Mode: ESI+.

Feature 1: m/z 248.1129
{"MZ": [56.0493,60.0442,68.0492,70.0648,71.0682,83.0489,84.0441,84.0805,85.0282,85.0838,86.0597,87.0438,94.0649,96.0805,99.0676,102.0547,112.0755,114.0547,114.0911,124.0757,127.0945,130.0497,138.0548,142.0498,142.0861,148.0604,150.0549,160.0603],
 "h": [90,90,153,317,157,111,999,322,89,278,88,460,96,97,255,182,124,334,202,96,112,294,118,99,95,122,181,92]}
Ion C10H18NO6+, likely [M+H]+ of C10H17NO6; structure open. Class: Carboxylic acids and derivatives. (p = 0.97). RT = 1.1 min.
Fragment ions: 56.0493 C3H6N+; 60.0442 C2H6NO+; 68.0492 C4H6N+; 70.0648 C4H8N+; 83.0489 C5H7O+; 84.0441 C4H6NO+; 84.0805 C5H10N+; 85.0282 C4H5O2+; 86.0597 C4H8NO+; 87.0438 C4H7O2+; 94.0649 C6H8N+; 96.0805 C6H10N+; 102.0547 C4H8NO2+; 112.0755 C6H10NO+; 114.0547 C5H8NO2+; 114.0911 C6H12NO+; 124.0757 C7H10NO+; 130.0497 C5H8NO3+; 138.0548 C7H8NO2+; 142.0498 C6H8NO3+; 142.0861 C7H12NO2+; 148.0604 C5H10NO4+; 150.0549 C8H8NO2+ (loss of C2H10O4); 160.0603 C6H10NO4+ (loss of C4H8O2)

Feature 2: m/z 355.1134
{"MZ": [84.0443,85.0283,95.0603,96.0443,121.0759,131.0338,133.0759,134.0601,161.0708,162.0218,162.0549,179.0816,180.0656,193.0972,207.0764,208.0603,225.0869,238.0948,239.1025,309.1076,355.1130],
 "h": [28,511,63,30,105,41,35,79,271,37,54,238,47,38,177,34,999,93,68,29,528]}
C15H19N2O8+ fits the precursor and fragments; [M+H]+ of C15H18N2O8. Structure not assigned. RT = 1.1 min.
Fragment ions: 85.0283 C4H5O2+; 95.0603 C5H7N2+; 121.0759 C7H9N2+; 131.0338 C5H7O4+; 134.0601 C8H8NO+; 161.0708 C9H9N2O+; 162.0549 C9H8NO2+; 179.0816 C9H11N2O2+; 180.0656 C9H10NO3+; 207.0764 C10H11N2O3+; 225.0869 C10H13N2O4+; 239.1025 C11H15N2O4+; 355.1130 C15H19N2O8+ precursor

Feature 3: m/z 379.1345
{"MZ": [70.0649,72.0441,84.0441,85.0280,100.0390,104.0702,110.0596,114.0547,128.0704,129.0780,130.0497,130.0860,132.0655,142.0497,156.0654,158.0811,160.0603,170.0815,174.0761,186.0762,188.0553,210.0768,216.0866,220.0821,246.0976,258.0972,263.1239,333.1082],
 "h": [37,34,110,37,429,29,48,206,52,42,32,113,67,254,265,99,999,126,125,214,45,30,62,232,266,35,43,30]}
Ion C14H23N2O10+, likely [M+H]+ of C14H22N2O10; structure open. Class: Carboxylic acids and derivatives. (p = 0.97). RT = 1.3 min.
Fragment ions: 84.0441 C4H6NO+; 100.0390 C4H6NO2+; 110.0596 C6H8NO+; 114.0547 C5H8NO2+; 128.0704 C6H10NO2+; 130.0860 C6H12NO2+; 132.0655 C5H10NO3+; 142.0497 C6H8NO3+; 156.0654 C7H10NO3+; 158.0811 C7H12NO3+; 160.0603 C6H10NO4+; 170.0815 C8H12NO3+; 174.0761 C7H12NO4+; 186.0762 C8H12NO4+; 188.0553 C7H10NO5+; 216.0866 C9H14NO5+; 220.0821 C8H14NO6+; 246.0976 C10H16NO6+; 263.1239 C10H19N2O6+

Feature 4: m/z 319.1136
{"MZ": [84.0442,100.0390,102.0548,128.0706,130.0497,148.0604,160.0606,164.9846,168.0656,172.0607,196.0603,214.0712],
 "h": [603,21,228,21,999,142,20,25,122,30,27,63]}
Ion C12H19N2O8+, likely [M+H]+ of C12H18N2O8; structure open. Class: Carboxylic acids and derivatives. (p = 0.98). RT = 1.2 min.
Fragment ions: 84.0442 C4H6NO+; 102.0548 C4H8NO2+; 130.0497 C5H8NO3+; 148.0604 C5H10NO4+; 168.0656 C8H10NO3+; 214.0712 C9H12NO5+
Candidates for C12H18N2O8 [M+H]+, with the chance of each: CC(=O)NC(CCC(=O)NC(CCC(=O)O)C(=O)O)C(=O)O (in silico) 19%; CC(=O)NC(CCC(=O)O)C(=O)NC(CCC(=O)O)C(=O)O 4%; not listed 77%

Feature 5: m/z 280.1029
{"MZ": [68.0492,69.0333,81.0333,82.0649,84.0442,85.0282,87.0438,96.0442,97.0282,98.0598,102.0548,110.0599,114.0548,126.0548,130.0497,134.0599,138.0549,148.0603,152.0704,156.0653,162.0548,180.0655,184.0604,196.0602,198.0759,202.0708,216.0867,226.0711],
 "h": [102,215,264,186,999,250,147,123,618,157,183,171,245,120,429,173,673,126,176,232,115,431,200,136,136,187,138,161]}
Ion C10H18NO8+, likely [M+H]+ of C10H17NO8; structure open. Class: Carboxylic acids and derivatives. (p = 0.97). RT = 0.8 min.
Fragment ions: 68.0492 C4H6N+; 69.0333 C4H5O+; 81.0333 C5H5O+; 82.0649 C5H8N+; 84.0442 C4H6NO+; 85.0282 C4H5O2+; 87.0438 C4H7O2+; 96.0442 C5H6NO+; 97.0282 C5H5O2+; 98.0598 C5H8NO+; 102.0548 C4H8NO2+; 110.0599 C6H8NO+; 114.0548 C5H8NO2+; 126.0548 C6H8NO2+; 130.0497 C5H8NO3+; 134.0599 C8H8NO+; 138.0549 C7H8NO2+; 148.0603 C5H10NO4+; 152.0704 C8H10NO2+; 156.0653 C7H10NO3+; 162.0548 C9H8NO2+; 180.0655 C9H10NO3+; 184.0604 C8H10NO4+ (loss of C2H8O4); 196.0602 C9H10NO4+ (loss of CH8O4); 198.0759 C9H12NO4+ (loss of CH6O4); 202.0708 C8H12NO5+ (loss of C2H6O3); 216.0867 C9H14NO5+ (loss of CH2O2 + H2O); 226.0711 C10H12NO5+ (loss of 3 H2O)

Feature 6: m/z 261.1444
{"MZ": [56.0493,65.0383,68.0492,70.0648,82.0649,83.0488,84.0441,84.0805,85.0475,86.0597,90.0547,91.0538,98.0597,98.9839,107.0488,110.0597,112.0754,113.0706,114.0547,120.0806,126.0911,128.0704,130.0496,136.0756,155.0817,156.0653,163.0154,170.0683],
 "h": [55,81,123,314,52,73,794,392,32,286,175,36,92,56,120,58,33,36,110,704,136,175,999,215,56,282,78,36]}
Ion C11H21N2O5+, likely [M+H]+ of C11H20N2O5; structure open. Class: Carboxylic acids and derivatives. (p = 0.92). RT = 1.1 min.
Fragment ions: 56.0493 C3H6N+; 65.0383 C5H5+; 68.0492 C4H6N+; 70.0648 C4H8N+; 82.0649 C5H8N+; 83.0488 C5H7O+; 84.0441 C4H6NO+; 84.0805 C5H10N+; 86.0597 C4H8NO+; 90.0547 C3H8NO2+; 98.0597 C5H8NO+; 107.0488 C7H7O+; 110.0597 C6H8NO+; 114.0547 C5H8NO2+; 120.0806 C8H10N+; 126.0911 C7H12NO+; 128.0704 C6H10NO2+; 130.0496 C5H8NO3+; 136.0756 C8H10NO+; 155.0817 C7H11N2O2+; 156.0653 C7H10NO3+

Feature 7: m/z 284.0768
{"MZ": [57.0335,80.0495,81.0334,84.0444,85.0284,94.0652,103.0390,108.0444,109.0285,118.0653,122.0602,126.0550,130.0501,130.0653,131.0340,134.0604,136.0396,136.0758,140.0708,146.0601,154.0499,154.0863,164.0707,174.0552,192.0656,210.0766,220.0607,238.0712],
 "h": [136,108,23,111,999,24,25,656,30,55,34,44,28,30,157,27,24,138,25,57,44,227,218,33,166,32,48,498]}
The ion is C12H14NO7+. (p = 0.99). RT = 1.2 min.
Fragment ions: 57.0335 C3H5O+; 80.0495 C5H6N+; 84.0444 C4H6NO+; 85.0284 C4H5O2+; 108.0444 C6H6NO+; 118.0653 C8H8N+; 126.0550 C6H8NO2+; 131.0340 C5H7O4+; 136.0758 C8H10NO+; 146.0601 C9H8NO+; 154.0499 C7H8NO3+; 154.0863 C8H12NO2+; 164.0707 C9H10NO2+; 192.0656 C10H10NO3+ (loss of C2H4O4); 220.0607 C11H10NO4+ (loss of CH2O2 + H2O); 238.0712 C11H12NO5+ (loss of CH2O2)

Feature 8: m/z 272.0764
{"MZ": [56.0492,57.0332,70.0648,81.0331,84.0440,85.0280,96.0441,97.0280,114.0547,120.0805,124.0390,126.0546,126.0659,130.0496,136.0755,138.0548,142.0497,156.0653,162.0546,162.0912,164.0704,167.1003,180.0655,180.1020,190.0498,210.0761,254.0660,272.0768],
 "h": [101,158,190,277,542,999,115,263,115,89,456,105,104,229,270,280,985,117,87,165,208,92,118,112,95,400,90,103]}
Ion C11H14NO7+, likely [M+H]+ of C11H13NO7; structure open. (p = 0.72). RT = 0.9 min.
Fragment ions: 56.0492 C3H6N+; 57.0332 C3H5O+; 70.0648 C4H8N+; 81.0331 C5H5O+; 84.0440 C4H6NO+; 85.0280 C4H5O2+; 96.0441 C5H6NO+; 97.0280 C5H5O2+; 114.0547 C5H8NO2+; 120.0805 C8H10N+; 124.0390 C6H6NO2+; 126.0546 C6H8NO2+; 130.0496 C5H8NO3+; 136.0755 C8H10NO+; 138.0548 C7H8NO2+; 142.0497 C6H8NO3+; 156.0653 C7H10NO3+; 162.0546 C9H8NO2+; 164.0704 C9H10NO2+; 180.0655 C9H10NO3+ (loss of C2H4O4); 190.0498 C10H8NO3+ (loss of CH6O4); 210.0761 C10H12NO4+ (loss of CH2O3); 254.0660 C11H12NO6+ (loss of H2O); 272.0768 C11H14NO7+ precursor
Candidates for C11H13NO7 [M+H]+, with the chance of each: O=C(O)CCC(NC=C1C(=O)CCOC1=O)C(=O)O (in silico) 13%; O=C(O)CCC(C(=O)O)N1C(=O)C2CCC(O2)C1=O 5%; not listed 82%

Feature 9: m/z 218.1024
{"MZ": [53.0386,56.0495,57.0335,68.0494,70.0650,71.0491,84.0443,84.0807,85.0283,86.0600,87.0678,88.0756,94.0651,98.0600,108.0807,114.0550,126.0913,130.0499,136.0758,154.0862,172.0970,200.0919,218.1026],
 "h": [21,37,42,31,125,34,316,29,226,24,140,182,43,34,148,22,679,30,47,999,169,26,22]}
Ion C9H16NO5+, likely [M+H]+ of C9H15NO5; structure open. Class: Carboxylic acids and derivatives. (p = 0.96). RT = 0.9 min.
Fragment ions: 57.0335 C3H5O+; 70.0650 C4H8N+; 84.0443 C4H6NO+; 85.0283 C4H5O2+; 88.0756 C4H10NO+; 94.0651 C6H8N+; 108.0807 C7H10N+; 126.0913 C7H12NO+ (loss of C2H4O4); 136.0758 C8H10NO+ (loss of CH6O4); 154.0862 C8H12NO2+ (loss of CH2O2 + H2O); 172.0970 C8H14NO3+ (loss of CH2O2); 218.1026 C9H16NO5+ precursor
Candidates for C9H15NO5 [M+H]+, with the chance of each: CC(=O)C(C)NC(CCC(=O)O)C(=O)O (in silico) 18%; not listed 82%

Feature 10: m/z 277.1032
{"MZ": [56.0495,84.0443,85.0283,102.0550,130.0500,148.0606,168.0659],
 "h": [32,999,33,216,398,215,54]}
[M+H]+ of .gamma.-Glutamyl-L-glutamic Acid (C10H16N2O7); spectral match. NC(CCC(=O)NC(CCC(=O)O)C(=O)O)C(=O)O. (Organic acids and derivatives > Carboxylic acids and derivatives). RT = 0.9 min.
Fragment ions: 56.0495 C3H6N+; 84.0443 C4H6NO+; 85.0283 C4H5O2+; 102.0550 C4H8NO2+ from *CCC(N)C(=O)O; 130.0500 C5H8NO3+ from *C(=O)CCC(N)C(=O)O; 148.0606 C5H10NO4+ from *NC(CCC(=O)O)C(=O)O; 168.0659 C8H10NO3+

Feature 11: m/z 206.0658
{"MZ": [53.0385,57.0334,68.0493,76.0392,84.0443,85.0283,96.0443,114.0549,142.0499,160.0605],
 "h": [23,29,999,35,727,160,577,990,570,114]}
Ion C7H12NO6+, likely [M+H]+ of C7H11NO6; structure open. Class: Carboxylic acids and derivatives. (p = 0.99). RT = 0.8 min.
Fragment ions: 68.0493 C4H6N+; 84.0443 C4H6NO+; 85.0283 C4H5O2+; 96.0443 C5H6NO+; 114.0549 C5H8NO2+ (loss of C2H4O4); 142.0499 C6H8NO3+ (loss of CH2O2 + H2O); 160.0605 C6H10NO4+ (loss of CH2O2)
Candidates for C7H11NO6 [M+H]+, with the chance of each: 2-(carboxymethylamino)pentanedioic acid, O=C(O)CCC(NCC(=O)O)C(=O)O 49%; not listed 51%

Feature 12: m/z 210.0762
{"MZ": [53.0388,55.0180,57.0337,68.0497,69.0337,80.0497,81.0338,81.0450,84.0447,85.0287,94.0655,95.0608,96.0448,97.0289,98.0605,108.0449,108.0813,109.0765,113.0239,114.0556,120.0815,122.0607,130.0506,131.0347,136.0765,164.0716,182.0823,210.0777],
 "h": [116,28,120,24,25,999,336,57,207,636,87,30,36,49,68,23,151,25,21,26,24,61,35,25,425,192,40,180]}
The ion is C10H12NO4+. (p = 0.98). RT = 0.8 min.
Fragment ions: 53.0388 C4H5+; 57.0337 C3H5O+; 80.0497 C5H6N+; 81.0338 C5H5O+; 84.0447 C4H6NO+; 85.0287 C4H5O2+; 94.0655 C6H8N+; 97.0289 C5H5O2+; 98.0605 C5H8NO+; 108.0813 C7H10N+; 122.0607 C7H8NO+ (loss of C3H4O3); 210.0777 C10H12NO4+ precursor

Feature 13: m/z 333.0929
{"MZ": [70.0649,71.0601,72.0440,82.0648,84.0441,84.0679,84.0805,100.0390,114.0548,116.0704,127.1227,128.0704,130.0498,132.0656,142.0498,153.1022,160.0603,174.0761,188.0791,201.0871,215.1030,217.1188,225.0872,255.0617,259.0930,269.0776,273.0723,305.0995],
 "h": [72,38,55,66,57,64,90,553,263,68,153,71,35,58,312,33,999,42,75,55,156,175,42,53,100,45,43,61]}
Ion C12H17N2O9+, likely [M+H]+ of C12H16N2O9; structure open. (p = 0.78). RT = 1.1 min.
Fragment ions: 70.0649 C4H8N+; 72.0440 C3H6NO+; 82.0648 C5H8N+; 84.0441 C4H6NO+; 84.0805 C5H10N+; 100.0390 C4H6NO2+; 114.0548 C5H8NO2+; 116.0704 C5H10NO2+; 128.0704 C6H10NO2+; 132.0656 C5H10NO3+; 142.0498 C6H8NO3+; 160.0603 C6H10NO4+; 174.0761 C7H12NO4+; 201.0871 C8H13N2O4+; 215.1030 C9H15N2O4+; 217.1188 C9H17N2O4+; 225.0872 C10H13N2O4+; 255.0617 C10H11N2O6+ (loss of C2H6O3); 259.0930 C10H15N2O6+ (loss of C2H2O3)
Candidates for C12H16N2O9 [M+H]+, with the chance of each: O=C(O)CC(C(=O)O)N1CCN(C(CC(=O)O)C(=O)O)C(=O)C1 (in silico) 20%; not listed 80%

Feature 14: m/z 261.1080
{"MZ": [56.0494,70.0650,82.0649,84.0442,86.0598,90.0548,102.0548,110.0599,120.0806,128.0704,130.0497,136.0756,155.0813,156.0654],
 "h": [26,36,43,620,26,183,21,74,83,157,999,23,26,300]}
Ion C10H17N2O6+, likely [M+H]+ of C10H16N2O6; structure open. Class: Carboxylic acids and derivatives. (p = 0.98). RT = 1.3 min.
Fragment ions: 82.0649 C5H8N+; 84.0442 C4H6NO+; 90.0548 C3H8NO2+; 110.0599 C6H8NO+; 120.0806 C8H10N+; 128.0704 C6H10NO2+; 130.0497 C5H8NO3+; 156.0654 C7H10NO3+
Candidates for C10H16N2O6 [M+H]+, with the chance of each: CC(=O)NC(CCC(=O)NC(C)C(=O)O)C(=O)O (in silico) 18%; not listed 82%

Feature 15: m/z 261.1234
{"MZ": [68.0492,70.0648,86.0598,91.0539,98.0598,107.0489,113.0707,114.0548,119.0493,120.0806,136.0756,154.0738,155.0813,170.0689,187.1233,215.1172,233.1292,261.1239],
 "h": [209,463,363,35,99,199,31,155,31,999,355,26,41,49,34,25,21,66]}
The ion is C14H17N2O3+. Class: Carboxylic acids and derivatives. (p = 1.00). RT = 0.6 min.
Fragment ions: 68.0492 C4H6N+; 70.0648 C4H8N+; 86.0598 C4H8NO+; 98.0598 C5H8NO+; 107.0489 C7H7O+; 114.0548 C5H8NO2+; 120.0806 C8H10N+; 136.0756 C8H10NO+; 155.0813 C7H11N2O2+; 261.1239 C14H17N2O3+ precursor

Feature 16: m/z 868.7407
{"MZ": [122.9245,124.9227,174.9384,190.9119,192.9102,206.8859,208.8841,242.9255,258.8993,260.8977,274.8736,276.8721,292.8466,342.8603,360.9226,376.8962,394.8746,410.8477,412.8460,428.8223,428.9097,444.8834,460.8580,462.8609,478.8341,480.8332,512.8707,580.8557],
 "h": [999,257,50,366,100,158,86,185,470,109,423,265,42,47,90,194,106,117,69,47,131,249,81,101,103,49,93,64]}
Unassigned. RT = 0.8 min

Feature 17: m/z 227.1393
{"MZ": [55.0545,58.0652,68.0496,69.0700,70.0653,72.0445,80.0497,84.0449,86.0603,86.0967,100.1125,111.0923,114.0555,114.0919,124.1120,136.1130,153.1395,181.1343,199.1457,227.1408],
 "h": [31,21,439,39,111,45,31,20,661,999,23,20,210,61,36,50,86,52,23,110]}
Formula C11H18N2O3, ion [M+H]+. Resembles cyclo(L-Leu-L-4-Hyp) (CC(C)CC1NC(=O)C2CC(O)CN2C1=O) but not peak for peak; possibly an isomer. Compound class: Carboxylic acids and derivatives. RT = 0.7 min.
Fragment ions: 58.0652 C3H8N+; 68.0496 C4H6N+; 69.0700 C5H9+; 70.0653 C4H8N+; 72.0445 C3H6NO+; 80.0497 C5H6N+; 86.0603 C4H8NO+; 86.0967 C5H12N+; 114.0555 C5H8NO2+; 114.0919 C6H12NO+; 124.1120 C8H14N+; 181.1343 C10H17N2O+ (loss of CH2O2); 227.1408 C11H19N2O3+ precursor

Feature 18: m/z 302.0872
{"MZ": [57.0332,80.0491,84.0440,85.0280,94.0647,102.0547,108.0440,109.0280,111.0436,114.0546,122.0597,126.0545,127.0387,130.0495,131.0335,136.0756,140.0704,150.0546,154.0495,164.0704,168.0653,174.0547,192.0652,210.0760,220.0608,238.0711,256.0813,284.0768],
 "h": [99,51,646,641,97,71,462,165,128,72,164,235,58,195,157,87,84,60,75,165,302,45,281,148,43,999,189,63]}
Ion C12H16NO8+, likely [M+H]+ of C12H15NO8; structure open. Class: Carboxylic acids and derivatives. (p = 0.94). RT = 1.2 min.
Fragment ions: 57.0332 C3H5O+; 80.0491 C5H6N+; 84.0440 C4H6NO+; 85.0280 C4H5O2+; 94.0647 C6H8N+; 102.0547 C4H8NO2+; 108.0440 C6H6NO+; 109.0280 C6H5O2+; 111.0436 C6H7O2+; 114.0546 C5H8NO2+; 122.0597 C7H8NO+; 126.0545 C6H8NO2+; 127.0387 C6H7O3+; 130.0495 C5H8NO3+; 131.0335 C5H7O4+; 136.0756 C8H10NO+; 140.0704 C7H10NO2+; 150.0546 C8H8NO2+; 154.0495 C7H8NO3+; 164.0704 C9H10NO2+; 168.0653 C8H10NO3+; 174.0547 C10H8NO2+; 192.0652 C10H10NO3+; 210.0760 C10H12NO4+ (loss of C2H4O4); 220.0608 C11H10NO4+ (loss of CH6O4); 238.0711 C11H12NO5+ (loss of CH2O2 + H2O); 256.0813 C11H14NO6+ (loss of CH2O2); 284.0768 C12H14NO7+ (loss of H2O)

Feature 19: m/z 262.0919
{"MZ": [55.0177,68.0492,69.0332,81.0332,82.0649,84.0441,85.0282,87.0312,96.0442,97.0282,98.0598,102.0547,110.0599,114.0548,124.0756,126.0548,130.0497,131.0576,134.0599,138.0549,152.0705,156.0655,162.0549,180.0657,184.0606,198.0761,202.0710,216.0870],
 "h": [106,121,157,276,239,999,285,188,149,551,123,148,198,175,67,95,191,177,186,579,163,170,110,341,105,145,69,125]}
The ion is C10H16NO7+. (p = 0.99). RT = 0.8 min.
Fragment ions: 55.0177 C3H3O+; 68.0492 C4H6N+; 69.0332 C4H5O+; 81.0332 C5H5O+; 82.0649 C5H8N+; 84.0441 C4H6NO+; 85.0282 C4H5O2+; 96.0442 C5H6NO+; 97.0282 C5H5O2+; 98.0598 C5H8NO+; 102.0547 C4H8NO2+; 110.0599 C6H8NO+; 114.0548 C5H8NO2+; 124.0756 C7H10NO+; 126.0548 C6H8NO2+; 130.0497 C5H8NO3+; 134.0599 C8H8NO+; 138.0549 C7H8NO2+; 152.0705 C8H10NO2+; 156.0655 C7H10NO3+; 162.0549 C9H8NO2+; 180.0657 C9H10NO3+ (loss of CH6O4); 184.0606 C8H10NO4+ (loss of C2H6O3); 198.0761 C9H12NO4+ (loss of CH2O2 + H2O); 202.0710 C8H12NO5+ (loss of C2H4O2); 216.0870 C9H14NO5+ (loss of CH2O2)
Candidates for C10H15NO7 [M+H]+, with the chance of each: O=C(O)C1CCC(=O)N1CC1(O)OCC(O)C1O (in silico) 7%; O=C(O)CCC(C(=O)O)N1CC(O)CC1C(=O)O 7%; O=C(O)C1CCC(=O)N1CC1OC(O)C(O)C1O (in silico) 3%; not listed 83%

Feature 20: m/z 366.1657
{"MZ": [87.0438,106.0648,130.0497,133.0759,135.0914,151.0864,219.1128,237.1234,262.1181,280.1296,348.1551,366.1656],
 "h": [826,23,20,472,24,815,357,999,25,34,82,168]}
Ion C17H24N3O6+; neutral C17H23N3O6, RDBE 8; structure open. RT = 1.1 min.
Fragment ions: 87.0438 C4H7O2+; 133.0759 C8H9N2+; 151.0864 C8H11N2O+; 219.1128 C12H15N2O2+; 237.1234 C12H17N2O3+; 348.1551 C17H22N3O5+ (loss of H2O); 366.1656 C17H24N3O6+ precursor

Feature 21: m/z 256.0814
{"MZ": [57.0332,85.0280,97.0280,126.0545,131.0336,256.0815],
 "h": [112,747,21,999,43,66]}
The ion is C11H14NO6+. (p = 0.99). RT = 1.1 min.
Fragment ions: 57.0332 C3H5O+; 85.0280 C4H5O2+; 126.0545 C6H8NO2+; 131.0336 C5H7O4+; 256.0815 C11H14NO6+ precursor

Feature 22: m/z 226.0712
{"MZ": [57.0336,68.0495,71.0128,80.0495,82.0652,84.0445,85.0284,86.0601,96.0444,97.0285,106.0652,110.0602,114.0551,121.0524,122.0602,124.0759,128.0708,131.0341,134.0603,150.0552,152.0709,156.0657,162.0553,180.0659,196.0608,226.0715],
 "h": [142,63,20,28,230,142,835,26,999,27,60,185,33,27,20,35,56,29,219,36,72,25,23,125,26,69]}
The ion is C10H12NO5+. (p = 0.99). RT = 0.9 min.
Fragment ions: 57.0336 C3H5O+; 68.0495 C4H6N+; 82.0652 C5H8N+; 84.0445 C4H6NO+; 85.0284 C4H5O2+; 96.0444 C5H6NO+; 106.0652 C7H8N+; 110.0602 C6H8NO+; 128.0708 C6H10NO2+ (loss of C4H2O3); 134.0603 C8H8NO+ (loss of C2H4O4); 152.0709 C8H10NO2+ (loss of C2H2O3); 180.0659 C9H10NO3+ (loss of CH2O2); 226.0715 C10H12NO5+ precursor

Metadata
Organism or sample type: Amycolatopsis japonicum
Instrument: Orbitrap ID-X
Preparation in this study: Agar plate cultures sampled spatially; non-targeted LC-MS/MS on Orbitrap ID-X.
Setting: agar plate
Dataset: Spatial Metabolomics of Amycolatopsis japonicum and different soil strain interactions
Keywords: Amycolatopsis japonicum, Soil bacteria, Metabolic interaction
